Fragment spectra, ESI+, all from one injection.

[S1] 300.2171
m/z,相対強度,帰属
126.091,4.3,C7H12NO+
128.072,27.6,C6H10NO2+
129.068,3.7,
130.086,6.0,C6H12NO2+
137.057,2.0,
141.130,2.0,
142.086,11.6,C7H12NO2+
144.045,2.7,
144.102,24.7,C7H14NO2+
188.090,8.9,C8H14NO4+
189.096,5.6,
190.038,2.2,
190.110,8.1,
232.927,2.1,
235.973,3.1,
254.214,4.1,
256.232,10.2,
300.218,100.0,precursor
-> The ion is C16H30NO4+. Class: Carboxylic acids and derivatives. Retention time: 171 s.

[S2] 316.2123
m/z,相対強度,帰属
116.070,3.9,C5H10NO2+
144.066,49.3,C6H10NO3+
145.067,5.6,
146.046,2.5,
158.081,8.1,C7H12NO3+
159.092,1.1,
204.088,22.1,C8H14NO5+
205.091,3.3,
270.207,4.3,C15H28NO3+ (loss of CH2O2)
316.213,100.0,precursor
-> C16H30NO5+; most likely C16H29NO5 as [M+H]+. No structure assigned. Class: Carboxylic acids and derivatives. Retention time: 160 s.

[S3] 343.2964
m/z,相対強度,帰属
112.923,7.3,
114.953,8.5,
119.084,6.1,
180.995,6.1,
204.069,8.5,
215.997,7.9,
238.085,5.5,
240.233,100.0,C15H30NO+
241.236,11.6,
242.249,8.8,C15H32NO+
271.025,6.7,
284.282,5.2,
286.839,6.1,
312.035,9.8,
312.887,6.4,
320.858,7.6,
331.224,6.1,
341.274,6.1,
-> The ion is C19H39N2O3+. Class: Carboxylic acids and derivatives. Retention time: 187 s.

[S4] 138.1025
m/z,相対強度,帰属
80.050,5.0,C5H6N+ (loss of C2H6N2)
95.074,10.7,
123.075,5.3,
135.944,9.3,
138.102,100.0,precursor
-> C7H12N3+; most likely C7H11N3 as [M+H]+. No structure assigned. Retention time: 879 s.
Ranked candidates for C7H11N3 [M+H]+: 2,4,6-triaminotoluene, Cc1c(N)cc(N)cc1N: 37% | 3,4-dihydropyridin-6-ylmethyl(methyl)diazene, CN=NCC1=CCCC=N1: 7% | not listed: 56%

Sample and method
Sample origin: Mus musculus
Instrument: maXis
Title: CalTech murine model autism study
MassIVE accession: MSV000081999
